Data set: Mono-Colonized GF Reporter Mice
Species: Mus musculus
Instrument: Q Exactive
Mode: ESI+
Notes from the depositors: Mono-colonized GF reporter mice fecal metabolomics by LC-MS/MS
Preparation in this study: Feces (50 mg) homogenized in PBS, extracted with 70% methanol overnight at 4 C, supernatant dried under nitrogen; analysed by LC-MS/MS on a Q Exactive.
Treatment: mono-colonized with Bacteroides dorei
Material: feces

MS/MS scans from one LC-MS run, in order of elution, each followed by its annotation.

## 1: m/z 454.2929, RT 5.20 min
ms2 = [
    (57.0704,13,"C4H9+"),
    (62.0605,28,"C2H8NO+"),
    (71.0858,9,"C5H11+"),
    (95.0857,12,"C7H11+"),
    (97.0649,7,"C6H9O+"),
    (109.1014,9,"C8H13+"),
    (121.1015,7),
    (123.0419,7),
    (123.0807,11),
    (123.1169,7,"C9H15+"),
    (155.0107,8,"C3H8O5P+"),
    (282.2795,27,"C18H36NO+"),
    (313.2740,100,"C19H37O3+"),
    (314.2773,20)
]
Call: [M+H]+ of LPE 16:0, C21H44NO7P (rule-based lipid annotation).

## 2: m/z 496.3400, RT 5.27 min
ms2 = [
    (60.0812,6,"C3H10N+"),
    (86.0965,20,"C5H12N+"),
    (104.1071,91,"C5H14NO+"),
    (105.1105,4),
    (125.0001,6,"C2H6O4P+"),
    (184.0738,100,"C5H15NO4P+"),
    (185.0772,6),
    (313.2739,3),
    (478.3294,4),
    (496.3398,8,"C24H51NO7P+ precursor")
]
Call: LPC 16:0, C24H50NO7P, [M+H]+; lysophosphatidylcholine by its class-specific fragments. Branching and the place of the chain on the backbone are not determined.

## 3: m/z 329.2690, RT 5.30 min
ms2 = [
    (67.0546,49,"C5H7+"),
    (69.0703,29,"C5H9+"),
    (81.0701,100,"C6H9+"),
    (83.0857,22,"C6H11+"),
    (95.0856,99,"C7H11+"),
    (107.0857,22,"C8H11+"),
    (109.1014,80,"C8H13+"),
    (121.1015,36),
    (123.1171,41,"C9H15+"),
    (135.1172,22,"C10H15+"),
    (147.1172,19,"C11H15+"),
    (161.1325,21,"C12H17+"),
    (261.2214,26,"C18H29O+ loss of CH8O3"),
    (279.2319,53,"C18H31O2+ loss of CH6O2")
]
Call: C19H37O4+; most likely C19H36O4 as [M+H]+. No structure assigned.

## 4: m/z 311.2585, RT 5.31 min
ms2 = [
    (55.0548,24,"C4H7+"),
    (67.0546,52,"C5H7+"),
    (69.0703,49,"C5H9+"),
    (81.0701,100,"C6H9+"),
    (83.0857,34,"C6H11+"),
    (95.0856,99,"C7H11+"),
    (97.1013,23,"C7H13+"),
    (98.9843,70),
    (107.0857,34,"C8H11+"),
    (109.1014,92,"C8H13+"),
    (121.1015,44),
    (123.1171,38,"C9H15+"),
    (135.1172,30,"C10H15+"),
    (149.1328,27,"C11H17+")
]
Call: Composition C19H35O3+; not identified further. Likely class: Fatty Acyls.

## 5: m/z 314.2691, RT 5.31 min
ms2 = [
    (69.0702,18,"C5H9+"),
    (95.0856,26,"C7H11+"),
    (107.0856,13,"C8H11+"),
    (109.1014,81,"C8H13+"),
    (121.1014,14),
    (123.1171,24,"C9H15+"),
    (137.0964,25),
    (139.1121,14,"C9H15O+"),
    (149.1328,27,"C11H17+"),
    (233.2265,18,"C17H29+ loss of CH7NO3"),
    (261.2216,15,"C18H29O+ loss of 2 H2O + NH3"),
    (279.2320,100,"C18H31O2+ loss of H2O + NH3"),
    (280.2355,21),
    (297.2423,40,"C18H33O3+ loss of NH3")
]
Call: Composition C18H36NO3+; not identified further.

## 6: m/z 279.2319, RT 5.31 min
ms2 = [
    (67.0546,21,"C5H7+"),
    (69.0703,37,"C5H9+"),
    (80.9480,45),
    (81.0701,50,"C6H9+"),
    (95.0856,65,"C7H11+"),
    (107.0855,22,"C8H11+"),
    (109.1014,90,"C8H13+"),
    (121.1014,45),
    (123.0808,27),
    (123.1171,27,"C9H15+"),
    (137.0965,70),
    (149.1328,32,"C11H17+"),
    (261.2217,21,"C18H29O+ loss of H2O"),
    (279.2321,100,"C18H31O2+ precursor")
]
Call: Composition C18H31O2+; not identified further.

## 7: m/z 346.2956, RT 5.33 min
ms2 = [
    (55.0547,19,"C4H7+"),
    (67.0547,46,"C5H7+"),
    (69.0702,19,"C5H9+"),
    (80.9480,23),
    (81.0701,100,"C6H9+"),
    (95.0856,87,"C7H11+"),
    (97.0649,21,"C6H9O+"),
    (109.1014,74,"C8H13+"),
    (121.1014,29),
    (123.1171,42,"C9H15+"),
    (135.1172,20,"C10H15+"),
    (147.1172,20,"C11H15+"),
    (261.2214,22,"C18H29O+ loss of CH11NO3"),
    (279.2321,44,"C18H31O2+ loss of CH9NO2")
]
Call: C19H40NO4+; most likely C19H36O4 as [M+NH4]+. No structure assigned.

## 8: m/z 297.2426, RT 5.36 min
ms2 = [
    (69.0703,30,"C5H9+"),
    (95.0856,34,"C7H11+"),
    (109.1014,100,"C8H13+"),
    (121.1014,21),
    (123.1171,29,"C9H15+"),
    (137.0965,45),
    (137.1329,16,"C10H17+"),
    (139.1122,17,"C9H15O+"),
    (149.1328,45,"C11H17+"),
    (203.1799,17,"C15H23+ loss of C3H10O3"),
    (233.2266,19,"C17H29+ loss of CH2O2 + H2O"),
    (261.2214,15,"C18H29O+ loss of 2 H2O"),
    (279.2321,84,"C18H31O2+ loss of H2O"),
    (280.2354,15)
]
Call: Composition C18H33O3+; not identified further.

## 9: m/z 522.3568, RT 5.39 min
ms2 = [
    (60.0813,6,"C3H10N+"),
    (86.0965,18,"C5H12N+"),
    (97.0648,2),
    (99.0441,3),
    (104.1071,88,"C5H14NO+"),
    (105.1105,3),
    (107.0857,2),
    (123.0419,3),
    (123.0806,2),
    (125.0002,7,"C2H6O4P+"),
    (184.0738,100,"C5H15NO4P+"),
    (185.0774,4),
    (504.3448,3),
    (522.3562,5,"C26H53NO7P+ precursor")
]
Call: LPC 18:1, C26H52NO7P, [M+H]+; lysophosphatidylcholine by its class-specific fragments.

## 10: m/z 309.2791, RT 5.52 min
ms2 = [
    (69.0702,16,"C5H9+"),
    (81.0701,15,"C6H9+"),
    (83.0857,15,"C6H11+"),
    (85.0650,11,"C5H9O+"),
    (95.0856,32,"C7H11+"),
    (107.0857,13,"C8H11+"),
    (109.1014,100,"C8H13+"),
    (110.1047,9),
    (121.1015,11),
    (123.0806,9),
    (123.1171,26,"C9H15+"),
    (137.1329,12,"C10H17+"),
    (149.1327,21,"C11H17+"),
    (151.1484,20,"C11H19+")
]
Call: Composition C20H37O2+; not identified further.

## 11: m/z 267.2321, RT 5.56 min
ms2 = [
    (69.0703,28,"C5H9+"),
    (81.0700,12,"C6H9+"),
    (83.0857,20,"C6H11+"),
    (85.0649,53,"C5H9O+"),
    (95.0856,34,"C7H11+"),
    (98.9842,14),
    (107.0857,30,"C8H11+"),
    (109.1014,100,"C8H13+"),
    (121.1015,25),
    (123.1171,42,"C9H15+"),
    (127.1120,14,"C8H15O+"),
    (135.1172,35,"C10H15+"),
    (151.1483,18,"C11H19+"),
    (191.1799,27,"C14H23+ loss of C3H8O2")
]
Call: Composition C17H31O2+; not identified further.

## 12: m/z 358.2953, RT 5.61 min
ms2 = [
    (69.0703,35,"C5H9+"),
    (81.0701,20,"C6H9+"),
    (83.0857,26,"C6H11+"),
    (95.0856,41,"C7H11+"),
    (97.0650,11,"C6H9O+"),
    (97.1013,12,"C7H13+"),
    (101.0599,13,"C5H9O2+"),
    (105.0337,42,"C7H5O+"),
    (109.1014,67,"C8H13+"),
    (113.0599,11,"C6H9O2+"),
    (123.1171,32,"C9H15+"),
    (137.1330,12,"C10H17+"),
    (149.1329,19,"C11H17+"),
    (163.0755,100,"C10H11O2+")
]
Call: Composition C20H40NO4+; not identified further.

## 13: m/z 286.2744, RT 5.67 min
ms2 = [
    (69.0702,58,"C5H9+"),
    (83.0857,27,"C6H11+"),
    (95.0856,36,"C7H11+"),
    (109.1014,100,"C8H13+"),
    (111.1170,21,"C8H15+"),
    (123.1171,75,"C9H15+"),
    (127.1121,30,"C8H15O+"),
    (135.1171,22,"C10H15+"),
    (137.1329,47,"C10H17+"),
    (149.1327,25,"C11H17+"),
    (163.1483,22),
    (191.1799,31,"C14H23+ loss of C3H13NO2"),
    (233.2266,25,"C17H29+ loss of 2 H2O + NH3"),
    (269.2478,62,"C17H33O2+ loss of NH3")
]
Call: C17H36NO2+; most likely C17H32O2 as [M+NH4]+. No structure assigned.

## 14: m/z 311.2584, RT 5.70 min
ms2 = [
    (67.0547,11,"C5H7+"),
    (69.0703,27,"C5H9+"),
    (81.0703,16,"C6H9+"),
    (83.0859,13,"C6H11+"),
    (90.9769,15),
    (91.0543,100,"C7H7+"),
    (95.0857,32,"C7H11+"),
    (107.9672,11),
    (109.1014,42,"C8H13+"),
    (121.1018,22),
    (123.0810,14),
    (123.1172,24,"C9H15+"),
    (149.0236,44),
    (149.1329,15,"C11H17+")
]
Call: Composition C19H35O3+; not identified further.

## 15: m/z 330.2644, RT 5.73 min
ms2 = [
    (55.0548,13,"C4H7+"),
    (57.0704,16,"C4H9+"),
    (69.0702,87,"C5H9+"),
    (81.0701,14,"C6H9+"),
    (83.0858,26,"C6H11+"),
    (85.0649,15,"C5H9O+"),
    (87.0807,12,"C5H11O+"),
    (95.0856,68,"C7H11+"),
    (107.0856,12,"C8H11+"),
    (109.1015,100,"C8H13+"),
    (113.0599,78,"C6H9O2+"),
    (121.1016,15),
    (123.1171,35,"C9H15+"),
    (165.1645,18,"C12H21+")
]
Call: Composition C18H36NO4+; not identified further.

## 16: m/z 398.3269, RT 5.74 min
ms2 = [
    (69.0702,33,"C5H9+"),
    (83.0857,27,"C6H11+"),
    (95.0857,57,"C7H11+"),
    (107.0856,29,"C8H11+"),
    (109.1014,100,"C8H13+"),
    (121.1013,36),
    (123.0807,24),
    (123.1171,59,"C9H15+"),
    (135.1171,33,"C10H15+"),
    (137.1330,29,"C10H17+"),
    (149.1328,28,"C11H17+"),
    (151.1483,33,"C11H19+"),
    (363.2899,76,"C23H39O3+ loss of H2O + NH3"),
    (364.2930,25)
]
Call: C23H44NO4+; most likely C23H40O4 as [M+NH4]+. No structure assigned.

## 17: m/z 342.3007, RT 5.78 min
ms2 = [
    (69.0702,40,"C5H9+"),
    (81.0701,28,"C6H9+"),
    (83.0857,41,"C6H11+"),
    (95.0856,46,"C7H11+"),
    (97.1013,20,"C7H13+"),
    (107.0857,22,"C8H11+"),
    (109.1014,100,"C8H13+"),
    (121.1014,25),
    (123.1171,72,"C9H15+"),
    (135.1172,18,"C10H15+"),
    (137.1329,23,"C10H17+"),
    (149.1327,29,"C11H17+"),
    (151.1483,26,"C11H19+"),
    (307.2635,24,"C20H35O2+ loss of H2O + NH3")
]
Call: C20H40NO3+; most likely C20H36O3 as [M+NH4]+. No structure assigned.

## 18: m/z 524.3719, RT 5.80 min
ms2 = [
    (60.0812,4,"C3H10N+"),
    (86.0966,18,"C5H12N+"),
    (88.0395,3),
    (95.0856,4),
    (104.1071,91,"C5H14NO+"),
    (105.1106,6),
    (109.1015,4),
    (123.0807,5),
    (125.0002,6,"C2H6O4P+"),
    (155.0103,3),
    (184.0739,100,"C5H15NO4P+"),
    (185.0775,5),
    (341.3057,6,"C21H41O3+"),
    (524.3725,7,"C26H55NO7P+ precursor")
]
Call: Level 3: LPC 18:0 | C26H54NO7P | [M+H]+.

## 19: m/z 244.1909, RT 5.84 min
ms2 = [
    (81.0700,15,"C6H9+"),
    (83.0857,16,"C6H11+"),
    (90.9767,18),
    (95.0856,15,"C7H11+"),
    (107.0858,17,"C8H11+"),
    (107.9669,34),
    (109.0650,12,"C7H9O+"),
    (121.1014,14),
    (163.1481,18,"C12H19+ loss of CH7NO3"),
    (169.0864,27),
    (180.1748,27,"C12H22N+ loss of CH2O2 + H2O"),
    (208.1704,12,"C13H22NO+ loss of 2 H2O"),
    (226.1802,100,"C13H24NO2+ loss of H2O"),
    (227.1840,14)
]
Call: C13H26NO3+; most likely C13H25NO3 as [M+H]+. No structure assigned. Likely class: Fatty Acyls.
Chance of each structure for C13H25NO3 [M+H]+: 13% 13-amino-13-oxotridecanoic acid, NC(=O)CCCCCCCCCCCC(=O)O (in silico); 5% N-Undecanoylglycine, CCCCCCCCCCC(=O)NCC(=O)O; 82% not listed

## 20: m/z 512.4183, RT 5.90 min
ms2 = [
    (87.0442,5,"C4H7O2+"),
    (89.0598,100,"C4H9O2+"),
    (90.0632,4),
    (95.0856,4),
    (109.1014,8,"C8H13+"),
    (113.0601,3),
    (121.1013,4),
    (123.0808,5),
    (123.1172,6,"C9H15+"),
    (133.0863,74,"C6H13O3+"),
    (134.0896,5),
    (177.1126,15,"C8H17O4+"),
    (327.2018,32,"C14H31O8+"),
    (328.2050,4)
]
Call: C26H58NO8+; most likely C26H54O8 as [M+NH4]+. No structure assigned. Likely class: Organooxygen compounds.
Chance of each structure for C26H54O8 [M+NH4]+: 30% Dodecylheptaglycol, CCCCCCCCCCCCOCCOCCOCCOCCOCCOCCOCCO; 5% CCCCCCCCCCC(C)OCCOCCOCCOCCOCCOCCOCCO (in silico); 65% not listed
